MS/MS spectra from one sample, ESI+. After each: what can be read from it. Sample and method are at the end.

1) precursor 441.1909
peak_list = {441.1891: (238, "C25H29O7+ precursor"), 423.1805: (585, "C25H27O6+ (loss of H2O)"), 405.1635: 70, 395.1851: 103, 393.1689: 375, 377.1748: (60, "C24H25O4+ (loss of CH2O2 + H2O)"), 307.1194: (81, "C16H19O6+ (loss of C9H10O)"), 291.1221: 79, 289.1062: 71, 271.0976: (61, "C16H15O4+ (loss of C9H14O3)"), 221.1171: 53, 205.1227: (42, "C13H17O2+"), 203.1064: 73, 193.1224: (321, "C12H17O2+"), 191.0699: 73, 185.0964: (57, "C13H13O+"), 175.1125: (81, "C12H15O+"), 159.8208: 45, 149.0604: (59, "C9H9O2+"), 147.1166: (46, "C11H15+"), 133.0649: (82, "C9H9O+"), 131.0491: (309, "C9H7O+"), 105.0702: (1000, "C8H9+"), 105.0339: (83, "C7H5O+"), 95.0863: (41, "C7H11+"), 95.0493: (41, "C6H7O+"), 91.0550: (345, "C7H7+"), 83.0497: (56, "C5H7O+"), 71.0499: (41, "C4H7O+")}
The ion is C25H29O7+. (p = 0.93). tR 2.4 min.

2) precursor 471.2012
peak_list = {453.1923: (500, "C26H29O7+ (loss of H2O)"), 439.1739: 138, 435.1801: 227, 421.1628: 256, 403.1584: 57, 393.1694: 64, 383.1492: (76, "C22H23O6+ (loss of C4H8O2)"), 381.1342: (60, "C22H21O6+ (loss of C4H10O2)"), 351.1231: (74, "C21H19O5+ (loss of C5H12O3)"), 337.1421: 117, 333.1113: 55, 297.0758: (72, "C17H13O5+ (loss of C9H18O3)"), 289.1069: 79, 271.0967: (68, "C16H15O4+"), 261.1121: 61, 243.1020: (54, "C15H15O3+"), 235.1322: 60, 229.0874: (58, "C14H13O3+"), 203.1067: (70, "C13H15O2+"), 201.0548: (77, "C12H9O3+"), 197.1163: 75, 189.0538: 57, 163.0752: (157, "C10H11O2+"), 139.1119: (158, "C9H15O+"), 133.0648: (169, "C9H9O+"), 131.0490: (595, "C9H7O+"), 121.0650: (61, "C8H9O+"), 109.0649: (54, "C7H9O+"), 107.0496: (83, "C7H7O+"), 105.0703: (1000, "C8H9+"), 105.0339: (56, "C7H5O+"), 91.0547: (501, "C7H7+"), 79.0548: (59, "C6H7+"), 73.0656: (71, "C4H9O+"), 71.0498: (70, "C4H7O+"), 69.0342: (74, "C4H5O+")}
The ion is C26H31O8+. (p = 1.00). tR 2.4 min.

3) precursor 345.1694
peak_list = {345.1700: (1000, "C20H25O5+ precursor"), 327.1585: 223, 309.1502: (112, "C20H21O3+ (loss of 2 H2O)"), 255.1015: 47, 237.0912: 144, 201.0918: (71, "C13H13O2+ (loss of C7H12O3)"), 177.0914: (36, "C11H13O2+ (loss of C9H12O3)"), 151.0394: (37, "C8H7O3+ (loss of C12H18O2)"), 131.0494: (52, "C9H7O+"), 123.0444: (337, "C7H7O2+"), 105.0702: (456, "C8H9+"), 95.0860: (156, "C7H11+"), 93.0705: (57, "C7H9+"), 91.0549: (388, "C7H7+"), 87.8899: 27, 73.0000: 25, 67.0550: (60, "C5H7+"), 62.9039: 26}
The ion is C20H25O5+. (p = 1.00). tR 2.5 min.

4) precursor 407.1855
peak_list = {407.1849: (469, "C25H27O5+ precursor"), 389.1745: 425, 379.1896: 220, 371.1634: 53, 365.1741: 137, 361.1786: 125, 349.1444: (42, "C22H21O4+ (loss of C3H6O)"), 347.1639: 43, 347.1263: 44, 339.1245: (52, "C20H19O5+ (loss of C5H8)"), 337.1411: 41, 329.1170: 48, 323.1283: (51, "C20H19O4+ (loss of C5H8O)"), 275.1297: (96, "C16H19O4+ (loss of C9H8O)"), 257.1165: 278, 239.0703: (118, "C15H11O3+ (loss of C10H16O2)"), 233.1173: (46, "C14H17O3+ (loss of C11H10O2)"), 229.1221: 52, 215.1058: 279, 215.0702: (94, "C13H11O3+ (loss of C12H16O2)"), 201.0555: (45, "C12H9O3+"), 187.1119: (126, "C13H15O+"), 175.0752: (45, "C11H11O2+"), 173.0595: (51, "C11H9O2+"), 163.1124: (87, "C11H15O+"), 159.1164: 41, 157.0651: (131, "C11H9O+"), 147.0804: (51, "C10H11O+"), 135.0805: (210, "C9H11O+"), 133.0648: (90, "C9H9O+"), 131.0853: (43, "C10H11+"), 131.0489: (93, "C9H7O+"), 121.0652: (44, "C8H9O+"), 105.0702: (1000, "C8H9+"), 91.0548: (523, "C7H7+"), 69.0705: (91, "C5H9+")}
The ion is C25H27O5+. (p = 0.99). tR 2.5 min.

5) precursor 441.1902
peak_list = {441.1909: (206, "C25H29O7+ precursor"), 423.1815: (827, "C25H27O6+ (loss of H2O)"), 405.1716: (400, "C25H25O5+ (loss of 2 H2O)"), 395.1877: (46, "C24H27O5+ (loss of CH2O2)"), 393.1687: 51, 377.1757: (274, "C24H25O4+ (loss of CH2O2 + H2O)"), 353.1375: 216, 335.1284: (127, "C21H19O4+ (loss of C4H10O3)"), 291.1213: 339, 273.1124: (288, "C16H17O4+ (loss of C9H12O3)"), 249.1125: (195, "C14H17O4+ (loss of C11H12O3)"), 245.1175: (53, "C15H17O3+ (loss of C10H12O4)"), 235.1344: (40, "C14H19O3+"), 231.1029: (149, "C14H15O3+"), 231.0661: (43, "C13H11O4+"), 223.1326: 47, 221.1177: (50, "C13H17O3+"), 221.0814: (137, "C12H13O4+"), 213.0915: (46, "C14H13O2+"), 203.1067: (62, "C13H15O2+"), 203.0708: (245, "C12H11O3+"), 177.1280: (145, "C12H17O+"), 175.0755: (58, "C11H11O2+"), 161.0606: (50, "C10H9O2+"), 157.0658: (53, "C11H9O+"), 135.0806: (69, "C9H11O+"), 133.0651: (124, "C9H9O+"), 131.0497: (303, "C9H7O+"), 105.0705: (1000, "C8H9+"), 105.0340: (219, "C7H5O+"), 103.0548: (42, "C8H7+"), 91.0551: (368, "C7H7+"), 71.0501: (132, "C4H7O+")}
The ion is C25H29O7+. (p = 1.00). tR 2.5 min.

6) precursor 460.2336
peak_list = {425.1959: (841, "C25H29O6+ (loss of H2O + NH3)"), 407.1854: (1000, "C25H27O5+ (loss of 2 H2O + NH3)"), 389.1746: 64, 361.1804: (41, "C24H25O3+ (loss of CH9NO4)"), 337.1435: 469, 319.1335: 75, 293.1389: (48, "C16H21O5+ (loss of C9H13NO2)"), 275.1281: (281, "C16H19O4+ (loss of C9H15NO3)"), 257.1169: 96, 233.1175: (76, "C14H17O3+"), 215.1069: (51, "C14H15O2+"), 207.0654: (57, "C11H11O4+"), 205.1225: (43, "C13H17O2+"), 205.0860: (652, "C12H13O3+"), 203.0702: (68, "C12H11O3+"), 189.1278: (40, "C13H17O+"), 181.0859: (236, "C10H13O3+"), 165.0547: (45, "C9H9O3+"), 163.0756: (122, "C10H11O2+"), 157.0647: (44, "C11H9O+"), 133.0651: (40, "C9H9O+"), 105.0704: (497, "C8H9+"), 95.0496: (43, "C6H7O+"), 91.0549: (123, "C7H7+"), 71.0500: (145, "C4H7O+")}
C25H34NO7+; most likely C25H30O7 as [M+NH4]+. No structure assigned. (p = 0.96). tR 2.5 min.

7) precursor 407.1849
peak_list = {407.1862: (812, "C25H27O5+ precursor"), 389.1748: (114, "C25H25O4+ (loss of H2O)"), 379.1904: (533, "C24H27O4+ (loss of CO)"), 361.1781: 68, 347.1283: (73, "C22H19O4+ (loss of C3H8O)"), 337.1433: 984, 321.1020: 56, 319.1301: 66, 309.1482: 68, 275.1273: 231, 257.1164: 270, 233.1163: 86, 224.8096: 54, 215.1068: (199, "C14H15O2+ (loss of C11H12O3)"), 215.0705: (100, "C13H11O3+ (loss of C12H16O2)"), 205.0857: 732, 203.0701: 103, 191.0704: (115, "C11H11O3+"), 189.1269: 57, 187.1115: 111, 187.0747: 65, 181.0860: (471, "C10H13O3+"), 177.1278: (110, "C12H17O+"), 163.1117: (175, "C11H15O+"), 163.0754: (231, "C10H11O2+"), 161.0593: 53, 157.0636: 78, 135.0806: (667, "C9H11O+"), 133.0647: (81, "C9H9O+"), 131.0489: (116, "C9H7O+"), 107.0859: (94, "C8H11+"), 105.0703: (1000, "C8H9+"), 91.0547: (475, "C7H7+"), 75.8794: 42, 71.0498: (107, "C4H7O+")}
The ion is C25H27O5+. This ion alone may not settle the call. (p = 0.97). tR 2.5 min.

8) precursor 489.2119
peak_list = {489.2129: (285, "C26H33O9+ precursor"), 471.2006: 240, 453.1919: (114, "C26H29O7+ (loss of 2 H2O)"), 439.1752: (76, "C25H27O7+ (loss of CH6O2)"), 421.1646: (72, "C25H25O6+ (loss of CH8O3)"), 401.1594: 271, 383.1494: (60, "C22H23O6+ (loss of C4H10O3)"), 321.1339: (57, "C17H21O6+ (loss of C9H12O3)"), 307.1187: (128, "C16H19O6+ (loss of C10H14O3)"), 289.1065: 89, 279.1223: 53, 269.1019: (211, "C13H17O6+"), 261.1126: (71, "C15H17O4+"), 251.0914: (597, "C13H15O5+"), 237.0756: 223, 233.1174: (54, "C14H17O3+"), 221.0448: (50, "C11H9O5+"), 219.0655: (87, "C12H11O4+"), 205.0496: (55, "C11H9O4+"), 195.0640: 87, 193.0494: (49, "C10H9O4+"), 191.0696: 107, 177.0546: (57, "C10H9O3+"), 163.0756: (65, "C10H11O2+"), 145.0857: (78, "C7H13O3+"), 139.1116: (46, "C9H15O+"), 133.0650: (83, "C9H9O+"), 131.0492: (225, "C9H7O+"), 127.0754: (56, "C7H11O2+"), 113.0602: (79, "C6H9O2+"), 105.0704: (1000, "C8H9+"), 103.0546: (64, "C8H7+"), 95.0496: (63, "C6H7O+"), 91.0548: (227, "C7H7+"), 71.0501: (118, "C4H7O+")}
The ion is C26H33O9+. (p = 0.91). tR 2.6 min.

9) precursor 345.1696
peak_list = {345.1694: (1000, "C20H25O5+ precursor"), 327.1588: 309, 309.1485: (214, "C20H21O3+ (loss of 2 H2O)"), 281.1537: (86, "C19H21O2+ (loss of CH2O2 + H2O)"), 255.1016: (76, "C16H15O3+ (loss of C4H10O2)"), 237.0910: 271, 213.1119: 180, 209.0971: (62, "C15H13O+ (loss of C5H12O4)"), 205.0857: 71, 201.0911: (206, "C13H13O2+ (loss of C7H12O3)"), 195.1017: (92, "C11H15O3+ (loss of C9H10O2)"), 175.0751: (61, "C11H11O2+ (loss of C9H14O3)"), 135.0800: (62, "C9H11O+"), 133.0648: (36, "C9H9O+"), 131.0493: (68, "C9H7O+"), 123.0442: (584, "C7H7O2+"), 105.0703: (876, "C8H9+"), 95.0860: (174, "C7H11+"), 91.0548: (587, "C7H7+")}
The ion is C20H25O5+. (p = 1.00). tR 2.6 min.

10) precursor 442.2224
peak_list = {425.1950: 427, 424.1824: 152, 407.1855: (1000, "C25H27O5+ (loss of H2O + NH3)"), 406.1748: 131, 389.1748: (356, "C25H25O4+ (loss of 2 H2O + NH3)"), 378.1771: 137, 337.1436: (179, "C21H21O4+ (loss of C4H11NO2)"), 336.1602: (62, "C21H22NO3+ (loss of C4H10O3)"), 308.1353: 41, 292.1262: (119, "C23H16+•"), 291.1221: 48, 275.1280: (108, "C16H19O4+ (loss of C9H13NO2)"), 257.1175: (925, "C16H17O3+ (loss of C9H15NO3)"), 233.1169: 432, 231.1376: 65, 229.1227: (160, "C15H17O2+"), 215.1066: (536, "C14H15O2+"), 205.0865: (204, "C12H13O3+"), 203.1076: (55, "C13H15O2+"), 187.1117: (200, "C13H15O+"), 181.0858: (110, "C10H13O3+"), 178.1311: 44, 177.1275: (62, "C12H17O+"), 173.0599: (42, "C11H9O2+"), 163.0756: (116, "C10H11O2+"), 159.1171: (190, "C12H15+"), 149.0604: (52, "C9H9O2+"), 135.0805: (104, "C9H11O+"), 131.0492: (233, "C9H7O+"), 106.0736: 119, 105.0704: (868, "C8H9+"), 97.0654: (42, "C6H9O+"), 95.0861: (41, "C7H11+"), 91.0549: (288, "C7H7+"), 71.0500: (54, "C4H7O+"), 69.0709: (50, "C5H9+")}
C25H32NO6+; most likely C25H28O6 as [M+NH4]+. No structure assigned. (p = 0.93). tR 2.6 min.

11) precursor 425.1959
peak_list = {425.1973: (246, "C25H29O6+ precursor"), 407.1859: (1000, "C25H27O5+ (loss of H2O)"), 389.1762: (68, "C25H25O4+ (loss of 2 H2O)"), 379.1902: 74, 337.1440: (731, "C21H21O4+ (loss of C4H8O2)"), 319.1339: (81, "C21H19O3+ (loss of C4H10O3)"), 293.1392: (151, "C16H21O5+ (loss of C9H8O)"), 275.1285: (181, "C16H19O4+ (loss of C9H10O2)"), 265.1433: 112, 257.1175: (54, "C16H17O3+ (loss of C9H12O3)"), 247.1334: (54, "C15H19O3+ (loss of C10H10O3)"), 233.1187: (61, "C14H17O3+ (loss of C11H12O3)"), 207.1373: 52, 207.0661: (54, "C11H11O4+"), 205.0864: (827, "C12H13O3+"), 203.0707: (50, "C12H11O3+"), 181.0861: (344, "C10H13O3+"), 165.0552: (76, "C9H9O3+"), 163.0758: (239, "C10H11O2+"), 135.0808: (81, "C9H11O+"), 133.0655: (63, "C9H9O+"), 105.0705: (806, "C8H9+"), 91.0550: (172, "C7H7+"), 71.0501: (159, "C4H7O+")}
The ion is C25H29O6+. (p = 0.99). tR 2.7 min.

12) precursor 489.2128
peak_list = {489.2112: (99, "C26H33O9+ precursor"), 471.2036: (86, "C26H31O8+ (loss of H2O)"), 453.1922: (53, "C26H29O7+ (loss of 2 H2O)"), 401.1604: (53, "C22H25O7+ (loss of C4H8O2)"), 339.1438: (110, "C17H23O7+ (loss of C9H10O2)"), 321.1338: (207, "C17H21O6+ (loss of C9H12O3)"), 307.1176: (90, "C16H19O6+ (loss of C10H14O3)"), 289.1071: (126, "C16H17O5+"), 269.1020: (96, "C13H17O6+"), 261.1131: (55, "C15H17O4+"), 251.0916: (45, "C13H15O5+"), 247.0969: (66, "C14H15O4+"), 237.0754: 110, 233.1174: (44, "C14H17O3+"), 219.0649: 133, 209.0816: (63, "C11H13O4+"), 201.0549: (48, "C12H9O3+"), 191.0709: (109, "C11H11O3+"), 173.0601: (61, "C11H9O2+"), 163.0758: (53, "C10H11O2+"), 133.0654: (95, "C9H9O+"), 131.0495: (428, "C9H7O+"), 130.0866: 86, 105.0705: (1000, "C8H9+"), 103.0548: (50, "C8H7+"), 95.0499: (40, "C6H7O+"), 91.0549: (128, "C7H7+"), 71.0501: (96, "C4H7O+")}
The ion is C26H33O9+. (p = 0.91). tR 2.7 min.

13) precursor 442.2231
peak_list = {425.1965: (994, "C25H29O6+ (loss of NH3)"), 407.1857: (1000, "C25H27O5+ (loss of H2O + NH3)"), 389.1752: (101, "C25H25O4+ (loss of 2 H2O + NH3)"), 337.1436: (683, "C21H21O4+ (loss of C4H11NO2)"), 293.1395: (75, "C16H21O5+ (loss of C9H11NO)"), 275.1287: (122, "C16H19O4+ (loss of C9H13NO2)"), 257.1176: (127, "C16H17O3+ (loss of C9H15NO3)"), 233.1171: 47, 215.1073: (89, "C14H15O2+"), 205.0862: (830, "C12H13O3+"), 181.0860: (287, "C10H13O3+"), 165.0555: (45, "C9H9O3+"), 163.0754: (173, "C10H11O2+"), 131.0491: (48, "C9H7O+"), 105.0704: (615, "C8H9+"), 91.0549: (139, "C7H7+"), 71.0500: (207, "C4H7O+")}
C25H32NO6+; most likely C25H28O6 as [M+NH4]+. No structure assigned. (p = 0.98). tR 2.7 min.

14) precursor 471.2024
peak_list = {471.1989: (151, "C26H31O8+ precursor"), 453.1891: 148, 439.1709: 43, 435.1790: 47, 426.1997: 373, 421.1639: 105, 408.1884: 394, 351.1224: 45, 338.1476: 181, 289.1074: (50, "C16H17O5+ (loss of C10H14O3)"), 271.0951: 45, 271.0607: (52, "C15H11O5+"), 243.1025: (44, "C15H15O3+"), 219.0650: 41, 206.0896: 158, 205.0858: (209, "C12H13O3+"), 191.0701: (106, "C11H11O3+"), 182.0898: 55, 181.0860: (125, "C10H13O3+"), 163.0758: (53, "C10H11O2+"), 139.0757: (81, "C8H11O2+"), 133.0649: (104, "C9H9O+"), 131.0494: (378, "C9H7O+"), 111.0809: (226, "C7H11O+"), 107.0499: (90, "C7H7O+"), 105.0704: (1000, "C8H9+"), 105.0342: (43, "C7H5O+"), 103.0548: (45, "C8H7+"), 97.0653: (50, "C6H9O+"), 95.0497: (98, "C6H7O+"), 91.0549: (268, "C7H7+"), 81.0704: (116, "C6H9+"), 79.0549: (114, "C6H7+"), 71.0499: (113, "C4H7O+"), 69.0343: (48, "C4H5O+")}
The ion is C26H31O8+. (p = 1.00). tR 2.7 min.

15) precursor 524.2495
peak_list = {489.2114: 83, 471.2021: (303, "C26H31O8+ (loss of 2 H2O + NH3)"), 439.1743: 93, 405.1551: (244, "C21H25O8+ (loss of C5H13NO2)"), 387.1442: 107, 339.1438: (202, "C17H23O7+ (loss of C9H15NO3)"), 321.1334: (115, "C17H21O6+"), 307.1181: (143, "C16H19O6+"), 289.1076: (140, "C16H17O5+"), 279.1218: 137, 269.1028: (85, "C13H17O6+"), 261.1129: (133, "C15H17O4+"), 255.0863: (941, "C12H15O6+"), 237.0756: 283, 223.0973: (45, "C12H15O4+"), 221.0449: (49, "C11H9O5+"), 219.0649: 266, 209.0808: (48, "C11H13O4+"), 205.0505: (71, "C11H9O4+"), 195.0660: (142, "C10H11O4+"), 193.0499: (82, "C10H9O4+"), 191.0704: (96, "C11H11O3+"), 185.0448: (593, "C8H9O5+"), 181.0861: (46, "C10H13O3+"), 179.0339: (115, "C9H7O4+"), 177.0549: (179, "C10H9O3+"), 163.0391: (85, "C9H7O3+"), 137.0597: (44, "C8H9O2+"), 135.0448: (71, "C8H7O2+"), 133.0650: (120, "C9H9O+"), 130.0864: 115, 113.0600: (79, "C6H9O2+"), 111.0808: (96, "C7H11O+"), 105.0704: (1000, "C8H9+"), 91.0550: (113, "C7H7+"), 71.0499: (149, "C4H7O+")}
C26H38NO10+; most likely C26H34O10 as [M+NH4]+. No structure assigned. (p = 0.95). tR 2.7 min.

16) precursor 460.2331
peak_list = {443.2061: 514, 425.1952: 78, 397.2009: (1000, "C24H29O5+ (loss of CH5NO2)"), 379.1898: 338, 341.1390: (75, "C20H21O5+ (loss of C5H13NO2)"), 329.1394: (224, "C19H21O5+ (loss of C6H13NO2)"), 323.1267: 66, 311.1264: 72, 309.1485: (74, "C20H21O3+ (loss of C5H13NO4)"), 257.0803: 74, 247.1330: (114, "C15H19O3+"), 239.0708: (184, "C15H11O3+"), 219.0656: (130, "C12H11O4+"), 205.1220: 68, 201.0553: (144, "C12H9O3+"), 175.0759: (141, "C11H11O2+"), 161.0594: (67, "C10H9O2+"), 133.0649: (114, "C9H9O+"), 131.0493: (81, "C9H7O+"), 105.0703: (776, "C8H9+"), 91.0549: (214, "C7H7+"), 71.0499: (70, "C4H7O+"), 69.0708: (205, "C5H9+")}
C25H34NO7+; most likely C25H30O7 as [M+NH4]+. No structure assigned. (p = 0.99). tR 2.7 min.

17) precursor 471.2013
peak_list = {471.2078: (262, "C26H31O8+ precursor"), 453.1916: (183, "C26H29O7+ (loss of H2O)"), 439.1748: 43, 435.1801: 100, 421.1627: 57, 351.1205: 54, 339.1478: 91, 315.0863: (99, "C17H15O6+ (loss of C9H16O2)"), 307.1200: (79, "C16H19O6+ (loss of C10H12O2)"), 289.1068: 43, 271.0964: 40, 261.1123: (102, "C15H17O4+"), 249.0770: (41, "C13H13O5+"), 245.1168: 48, 245.0807: 111, 227.0699: 164, 219.0651: (56, "C12H11O4+"), 217.0499: (44, "C12H9O4+"), 201.0542: 45, 191.0702: (48, "C11H11O3+"), 181.0859: (49, "C10H13O3+"), 163.0755: (41, "C10H11O2+"), 139.0752: (52, "C8H11O2+"), 133.0649: (109, "C9H9O+"), 131.0492: (477, "C9H7O+"), 113.0599: (51, "C6H9O2+"), 111.0810: (243, "C7H11O+"), 107.0498: (41, "C7H7O+"), 105.0703: (1000, "C8H9+"), 105.0341: (51, "C7H5O+"), 103.0549: (58, "C8H7+"), 91.0549: (460, "C7H7+"), 81.0705: (104, "C6H9+"), 79.0547: (108, "C6H7+"), 71.0499: (119, "C4H7O+"), 69.0342: (93, "C4H5O+")}
The ion is C26H31O8+. (p = 1.00) May be an in-source fragment of scan 15. tR 2.7 min.

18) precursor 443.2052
peak_list = {443.2088: (447, "C25H31O7+ precursor"), 425.1988: (88, "C25H29O6+ (loss of H2O)"), 408.1888: 95, 407.1871: (67, "C25H27O5+ (loss of 2 H2O)"), 397.2007: 809, 379.1903: (363, "C24H27O4+ (loss of CH2O2 + H2O)"), 361.1806: (67, "C24H25O3+ (loss of CH6O4)"), 341.1392: (70, "C20H21O5+ (loss of C5H10O2)"), 338.1469: 66, 337.1432: 73, 329.1384: (139, "C19H21O5+ (loss of C6H10O2)"), 323.1278: (78, "C20H19O4+ (loss of C5H12O3)"), 311.1276: 70, 307.1334: (62, "C20H19O3+ (loss of C5H12O4)"), 275.1282: (62, "C16H19O4+ (loss of C9H12O3)"), 257.0804: 64, 247.1330: (79, "C15H19O3+ (loss of C10H12O4)"), 239.0706: (141, "C15H11O3+"), 219.0651: (167, "C12H11O4+"), 205.1227: (66, "C13H17O2+"), 205.0864: (104, "C12H13O3+"), 201.0547: (127, "C12H9O3+"), 191.0706: (88, "C11H11O3+"), 187.1115: (63, "C13H15O+"), 179.1433: (74, "C12H19O+"), 177.1275: (58, "C12H17O+"), 177.0910: (62, "C11H13O2+"), 175.0753: (103, "C11H11O2+"), 161.0591: 102, 133.0650: (177, "C9H9O+"), 131.0493: (154, "C9H7O+"), 105.0703: (1000, "C8H9+"), 91.0548: (365, "C7H7+"), 83.0499: (84, "C5H7O+"), 71.0500: (111, "C4H7O+"), 69.0707: (266, "C5H9+")}
The ion is C25H31O7+. This ion alone may not settle the call. (p = 0.93). tR 2.7 min.

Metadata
Species: Secamone ligustrifolia
Instrument: Q Exactive
Method: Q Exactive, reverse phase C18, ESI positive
Extract: ethyl acetate (100%)
Material: leaves
Data set: sdiv ecometabolomics toydataset
